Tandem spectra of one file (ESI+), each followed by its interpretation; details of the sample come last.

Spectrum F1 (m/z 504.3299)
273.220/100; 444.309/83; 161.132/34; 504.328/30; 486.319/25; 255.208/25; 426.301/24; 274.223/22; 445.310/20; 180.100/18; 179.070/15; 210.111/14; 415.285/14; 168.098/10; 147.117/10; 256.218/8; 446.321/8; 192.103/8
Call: C29H46NO6+; most likely C29H45NO6 as [M+H]+. No structure assigned. Class: Steroids and steroid derivatives. (p = 0.93). Observed at 6.2 min.
Peaks: m/z 147.117 C11H15+; m/z 161.132 C12H17+; m/z 179.070 C10H11O3+; m/z 192.103 C11H14NO2+; m/z 273.220 C19H29O+; m/z 415.285 C26H39O4+; m/z 426.301 C27H40NO3+; m/z 444.309 C27H42NO4+; m/z 486.319 C29H44NO5+; m/z 504.328 C29H46NO6+ (precursor)
Possible structures for C29H45NO6 [M+H]+ (probability): CC(=O)OC1CC(C(=O)O)CNC12OC1CC3C4CCC5CC(O)CCC5(C)C4CCC3(C)C1C2C (in silico): 11%; not listed: 89%

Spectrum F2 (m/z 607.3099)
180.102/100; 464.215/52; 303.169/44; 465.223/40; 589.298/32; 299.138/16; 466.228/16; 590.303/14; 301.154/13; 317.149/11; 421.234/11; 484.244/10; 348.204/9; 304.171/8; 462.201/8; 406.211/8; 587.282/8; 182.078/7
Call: C33H43N4O7+; most likely C33H42N4O7 as [M+H]+. No structure assigned. Class: Tetrapyrroles and derivatives. (p = 0.90). Observed at 5.8 min.
Peaks: m/z 180.102 C10H14NO2+; m/z 182.078 C4H12N3O5+; m/z 299.138 C17H19N2O3+; m/z 301.154 C17H21N2O3+; m/z 303.169 C17H23N2O3+; m/z 317.149 C17H21N2O4+; m/z 406.211 C24H28N3O3+; m/z 421.234 C22H33N2O6+; m/z 462.201 C26H28N3O5+; m/z 464.215 C26H30N3O5+; m/z 484.244 C26H34N3O6+; m/z 589.298 C33H41N4O6+

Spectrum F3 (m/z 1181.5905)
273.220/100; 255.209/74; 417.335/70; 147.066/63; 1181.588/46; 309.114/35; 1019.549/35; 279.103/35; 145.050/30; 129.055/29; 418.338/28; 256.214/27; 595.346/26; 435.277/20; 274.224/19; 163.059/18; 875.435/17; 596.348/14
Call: Composition C56H93O26+; not identified further. (p = 0.99). Observed at 5.3 min.
Peaks: m/z 129.055 C6H9O3+; m/z 145.050 C6H9O4+; m/z 147.066 C6H11O4+; m/z 255.209 C19H27+; m/z 273.220 C19H29O+; m/z 279.103 C18H15O3+; m/z 417.335 C27H45O3+; m/z 875.435 C35H71O24+; m/z 1181.588 C56H93O26+ (precursor)

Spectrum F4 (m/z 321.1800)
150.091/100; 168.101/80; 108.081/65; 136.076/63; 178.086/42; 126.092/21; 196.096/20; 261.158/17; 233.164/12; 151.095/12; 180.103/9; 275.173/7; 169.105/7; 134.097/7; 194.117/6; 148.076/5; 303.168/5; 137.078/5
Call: Composition C17H25N2O4+; not identified further. (p = 1.00). Observed at 4.9 min.
Peaks: m/z 108.081 C7H10N+; m/z 126.092 C7H12NO+; m/z 134.097 C9H12N+; m/z 136.076 C8H10NO+; m/z 148.076 C9H10NO+; m/z 150.091 C9H12NO+; m/z 168.101 C9H14NO2+; m/z 178.086 C10H12NO2+; m/z 180.103 C10H14NO2+; m/z 194.117 C11H16NO2+; m/z 196.096 C10H14NO3+; m/z 233.164 C14H21N2O+; m/z 303.168 C17H23N2O3+

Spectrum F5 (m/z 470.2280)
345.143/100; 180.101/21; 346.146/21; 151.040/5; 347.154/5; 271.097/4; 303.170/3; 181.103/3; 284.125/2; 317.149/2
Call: No confident match or formula. Observed at 5.4 min.

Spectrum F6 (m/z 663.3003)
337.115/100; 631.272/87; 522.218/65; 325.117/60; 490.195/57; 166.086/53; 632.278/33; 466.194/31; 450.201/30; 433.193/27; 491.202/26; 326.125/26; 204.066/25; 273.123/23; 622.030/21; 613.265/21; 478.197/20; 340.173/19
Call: C35H43N4O9+; most likely C35H42N4O9 as [M+H]+. No structure assigned. Class: Tetrapyrroles and derivatives. (p = 0.93). Observed at 5.0 min.
Peaks: m/z 166.086 C9H12NO2+; m/z 204.066 C11H10NO3+; m/z 273.123 C15H17N2O3+; m/z 325.117 C18H17N2O4+; m/z 326.125 C15H20NO7+; m/z 337.115 C14H17N4O6+; m/z 433.193 C17H29N4O9+; m/z 450.201 C25H28N3O5+; m/z 478.197 C26H28N3O6+; m/z 490.195 C27H28N3O6+; m/z 491.202 C24H31N2O9+; m/z 613.265 C34H37N4O7+
Possible structures for C35H42N4O9 [M+H]+ (probability): COC(=O)C1C(=O)c2c([nH]c(Cc3[nH]c(C=O)c(C)c3CCO)c2C)C1c1[nH]c(CC2NC(=O)C(CCO)=C2C)c(C)c1CCC(=O)O (in silico): 22%; not listed: 78%

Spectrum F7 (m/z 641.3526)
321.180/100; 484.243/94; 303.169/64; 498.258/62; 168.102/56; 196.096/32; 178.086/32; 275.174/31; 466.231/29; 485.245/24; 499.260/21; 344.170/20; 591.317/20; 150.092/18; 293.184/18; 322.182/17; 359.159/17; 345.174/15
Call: Composition C34H49N4O8+; not identified further. Another ion of the same compound would help confirm this. (p = 0.92). Observed at 4.9 min.
Peaks: m/z 150.092 C9H12NO+; m/z 168.102 C9H14NO2+; m/z 178.086 C10H12NO2+; m/z 196.096 C10H14NO3+; m/z 275.174 C16H23N2O2+; m/z 293.184 C16H25N2O3+; m/z 303.169 C17H23N2O3+; m/z 321.180 C17H25N2O4+; m/z 344.170 C16H26NO7+; m/z 359.159 C19H23N2O5+; m/z 484.243 C26H34N3O6+; m/z 498.258 C27H36N3O6+; m/z 591.317 C33H43N4O6+

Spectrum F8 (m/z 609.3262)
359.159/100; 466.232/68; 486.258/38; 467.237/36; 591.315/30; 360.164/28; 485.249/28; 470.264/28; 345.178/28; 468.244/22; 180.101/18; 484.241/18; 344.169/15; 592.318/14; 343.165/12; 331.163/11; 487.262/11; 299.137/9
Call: C33H45N4O7+; most likely C33H44N4O7 as [M+H]+. No structure assigned. Class: Tetrapyrroles and derivatives. (p = 0.96). Observed at 4.9 min.
Peaks: m/z 343.165 C19H23N2O4+; m/z 344.169 C16H26NO7+; m/z 359.159 C19H23N2O5+; m/z 466.232 C26H32N3O5+; m/z 470.264 C26H36N3O5+; m/z 485.249 C26H35N3O6+•; m/z 486.258 C26H36N3O6+; m/z 591.315 C33H43N4O6+

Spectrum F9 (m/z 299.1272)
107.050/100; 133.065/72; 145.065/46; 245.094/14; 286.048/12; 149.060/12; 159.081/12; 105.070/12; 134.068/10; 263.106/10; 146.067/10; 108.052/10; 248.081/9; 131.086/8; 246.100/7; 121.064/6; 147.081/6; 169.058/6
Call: Level 3: C18H18O4 | [M+H]+ | Enterolactone or isomer | O=C1OCC(Cc2cccc(O)c2)C1Cc1cccc(O)c1. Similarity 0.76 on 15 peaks. Observed at 5.8 min.
Peaks: m/z 105.070 C8H9+; m/z 107.050 C7H7O+; m/z 121.064 C8H9O+; m/z 133.065 C9H9O+; m/z 145.065 C10H9O+; m/z 147.081 C10H11O+; m/z 149.060 C9H9O2+; m/z 159.081 C11H11O+; m/z 263.106 C18H15O2+

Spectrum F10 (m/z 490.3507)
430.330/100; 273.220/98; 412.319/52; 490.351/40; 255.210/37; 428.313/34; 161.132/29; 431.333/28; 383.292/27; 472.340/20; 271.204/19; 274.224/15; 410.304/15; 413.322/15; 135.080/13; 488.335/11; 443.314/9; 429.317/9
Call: C29H48NO5+; most likely C29H47NO5 as [M+H]+. No structure assigned. Class: Steroids and steroid derivatives. (p = 0.91). Observed at 6.2 min.
Peaks: m/z 135.080 C9H11O+; m/z 161.132 C12H17+; m/z 255.210 C19H27+; m/z 273.220 C19H29O+; m/z 410.304 C27H40NO2+; m/z 412.319 C27H42NO2+; m/z 430.330 C27H44NO3+; m/z 443.314 C28H43O4+; m/z 472.340 C29H46NO4+; m/z 490.351 C29H48NO5+ (precursor)

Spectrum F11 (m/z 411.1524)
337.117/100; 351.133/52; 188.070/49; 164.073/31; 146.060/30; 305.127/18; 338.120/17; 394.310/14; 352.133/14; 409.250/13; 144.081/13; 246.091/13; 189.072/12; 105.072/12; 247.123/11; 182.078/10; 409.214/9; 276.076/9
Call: Composition C22H23N2O6+; not identified further. (p = 0.95). Observed at 6.1 min.
Peaks: m/z 144.081 C10H10N+; m/z 146.060 C9H8NO+; m/z 188.070 C11H10NO2+; m/z 246.091 C17H12NO+; m/z 247.123 C17H15N2+; m/z 305.127 C19H17N2O2+; m/z 337.117 C19H17N2O4+; m/z 351.133 C20H19N2O4+

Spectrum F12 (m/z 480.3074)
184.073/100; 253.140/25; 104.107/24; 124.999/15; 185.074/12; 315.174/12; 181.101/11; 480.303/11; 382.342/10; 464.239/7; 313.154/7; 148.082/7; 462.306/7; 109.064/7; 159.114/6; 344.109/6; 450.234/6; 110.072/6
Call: Lipid: LPC 15:1 (C23H46NO7P, [M+H]+). Double-bond position and branching are not determined. Observed at 6.1 min.
Peaks: m/z 104.107 C5H14NO+; m/z 124.999 C2H6O4P+; m/z 181.101 C14H13+; m/z 184.073 C5H15NO4P+; m/z 480.303 C23H47NO7P+ (precursor)

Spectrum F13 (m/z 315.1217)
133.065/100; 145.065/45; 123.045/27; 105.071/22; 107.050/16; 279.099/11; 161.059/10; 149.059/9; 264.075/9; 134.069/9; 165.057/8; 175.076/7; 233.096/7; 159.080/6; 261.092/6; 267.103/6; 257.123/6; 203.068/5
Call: C18H19O5+; most likely C18H18O5 as [M+H]+. No structure assigned. Class: Furanoid lignans. (p = 0.92). Observed at 4.8 min.
Peaks: m/z 123.045 C7H7O2+; m/z 133.065 C9H9O+; m/z 145.065 C10H9O+; m/z 149.059 C9H9O2+; m/z 159.080 C11H11O+; m/z 233.096 C17H13O+; m/z 261.092 C18H13O2+; m/z 267.103 C17H15O3+
Possible structures for C18H18O5 [M+H]+ (probability): 5-Hydroxyenterolactone, O=C1OCC(Cc2cccc(O)c2)C1Cc1cc(O)cc(O)c1: 21%; 4'-Hydroxyenterolactone, O=C1OCC(Cc2ccc(O)c(O)c2)C1Cc1cccc(O)c1: 10%; 4-Hydroxyenterolactone, O=C1OCC(Cc2cccc(O)c2)C1Cc1ccc(O)c(O)c1: 8%; 2-Hydroxyenterolactone, O=C1OCC(Cc2cccc(O)c2)C1Cc1cccc(O)c1O: 4%; 6-Hydroxyenterolactone, O=C1OCC(Cc2cccc(O)c2)C1Cc1cc(O)ccc1O: 4%; not listed: 53%

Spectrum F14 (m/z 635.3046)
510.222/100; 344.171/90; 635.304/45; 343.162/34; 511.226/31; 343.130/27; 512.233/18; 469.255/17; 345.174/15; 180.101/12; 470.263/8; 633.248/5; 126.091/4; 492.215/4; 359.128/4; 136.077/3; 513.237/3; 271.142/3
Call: C34H43N4O8+; most likely C34H42N4O8 as [M+H]+. No structure assigned. Class: Tetrapyrroles and derivatives. (p = 0.95). Observed at 5.0 min.
Peaks: m/z 126.091 C7H12NO+; m/z 180.101 C10H14NO2+; m/z 343.130 C18H19N2O5+; m/z 344.171 C16H26NO7+; m/z 469.255 C23H37N2O8+; m/z 470.263 C26H36N3O5+; m/z 510.222 C27H32N3O7+; m/z 512.233 C31H32N2O5+•; m/z 635.304 C34H43N4O8+ (precursor)

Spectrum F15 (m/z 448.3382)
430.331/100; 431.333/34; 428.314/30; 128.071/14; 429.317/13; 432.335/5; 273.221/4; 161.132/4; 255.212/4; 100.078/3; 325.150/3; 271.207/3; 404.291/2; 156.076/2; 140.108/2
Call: Composition C27H46NO4+; not identified further. Class: Steroids and steroid derivatives. (p = 1.00). Observed at 5.3 min.
Peaks: m/z 128.071 C6H10NO2+; m/z 161.132 C12H17+; m/z 273.221 C19H29O+; m/z 430.331 C27H44NO3+

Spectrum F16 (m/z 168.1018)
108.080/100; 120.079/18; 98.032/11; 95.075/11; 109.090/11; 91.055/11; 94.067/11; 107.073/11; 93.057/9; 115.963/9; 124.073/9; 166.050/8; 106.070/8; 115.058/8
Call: C9H14NO2+; most likely C9H13NO2 as [M+H]+. No structure assigned. (p = 0.96). Observed at 4.6 min.
Peaks: m/z 91.055 C7H7+; m/z 107.073 C7H9N+•; m/z 108.080 C7H10N+

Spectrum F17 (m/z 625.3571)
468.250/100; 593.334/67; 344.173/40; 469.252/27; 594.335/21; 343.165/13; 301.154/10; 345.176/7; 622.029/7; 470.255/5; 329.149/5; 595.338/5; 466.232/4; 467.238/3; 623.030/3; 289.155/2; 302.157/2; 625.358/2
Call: C34H49N4O7+; most likely C34H48N4O7 as [M+H]+. No structure assigned. Class: Tetrapyrroles and derivatives. (p = 0.94). Observed at 5.1 min.
Peaks: m/z 301.154 C17H21N2O3+; m/z 329.149 C18H21N2O4+; m/z 343.165 C19H23N2O4+; m/z 344.173 C19H24N2O4+•; m/z 466.232 C26H32N3O5+; m/z 468.250 C26H34N3O5+; m/z 593.334 C33H45N4O6+; m/z 625.358 C34H49N4O7+ (precursor)

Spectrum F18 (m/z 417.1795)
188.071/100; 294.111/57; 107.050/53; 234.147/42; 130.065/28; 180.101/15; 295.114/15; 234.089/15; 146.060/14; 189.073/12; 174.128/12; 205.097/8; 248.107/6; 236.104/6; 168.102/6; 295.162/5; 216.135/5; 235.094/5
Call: C25H25N2O4+; most likely C25H24N2O4 as [M+H]+. No structure assigned. (p = 0.96). Observed at 4.8 min.
Peaks: m/z 107.050 C7H7O+; m/z 130.065 C9H8N+; m/z 146.060 C9H8NO+; m/z 168.102 C9H14NO2+; m/z 174.128 C12H16N+; m/z 180.101 C10H14NO2+; m/z 188.071 C11H10NO2+; m/z 205.097 C11H13N2O2+; m/z 234.089 C13H14O4+•; m/z 248.107 C17H14NO+; m/z 294.111 C18H16NO3+

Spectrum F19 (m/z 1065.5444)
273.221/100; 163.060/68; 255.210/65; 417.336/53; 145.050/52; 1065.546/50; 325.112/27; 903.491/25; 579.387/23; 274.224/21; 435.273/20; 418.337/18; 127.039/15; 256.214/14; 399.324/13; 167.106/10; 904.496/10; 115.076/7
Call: Composition C51H85O23+; not identified further. Class: Steroids and steroid derivatives. (p = 1.00). Observed at 5.0 min.
Peaks: m/z 115.076 C6H11O2+; m/z 127.039 C6H7O3+; m/z 145.050 C6H9O4+; m/z 163.060 C6H11O5+; m/z 167.106 C10H15O2+; m/z 255.210 C19H27+; m/z 273.221 C19H29O+; m/z 325.112 C12H21O10+; m/z 399.324 C27H43O2+; m/z 417.336 C27H45O3+; m/z 435.273 C25H39O6+; m/z 903.491 C45H75O18+; m/z 1065.546 C51H85O23+ (precursor)

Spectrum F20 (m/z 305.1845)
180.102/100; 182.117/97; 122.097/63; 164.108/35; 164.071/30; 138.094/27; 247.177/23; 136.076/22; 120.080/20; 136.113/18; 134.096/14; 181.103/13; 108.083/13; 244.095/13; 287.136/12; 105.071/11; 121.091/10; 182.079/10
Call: Composition C17H25N2O3+; not identified further. Possibly formed in the source. (p = 0.91). Observed at 5.8 min.
Peaks: m/z 120.080 C8H10N+; m/z 122.097 C8H12N+; m/z 134.096 C9H12N+; m/z 136.076 C8H10NO+; m/z 136.113 C9H14N+; m/z 164.071 C9H10NO2+; m/z 164.108 C10H14NO+; m/z 180.102 C10H14NO2+; m/z 182.117 C10H16NO2+

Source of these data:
Species: Homo sapiens
MS platform: maXis
Preparation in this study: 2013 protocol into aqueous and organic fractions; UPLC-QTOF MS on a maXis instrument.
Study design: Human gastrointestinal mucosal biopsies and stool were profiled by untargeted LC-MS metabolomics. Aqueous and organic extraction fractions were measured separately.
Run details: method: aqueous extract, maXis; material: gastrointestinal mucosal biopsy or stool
Title: Human dataset
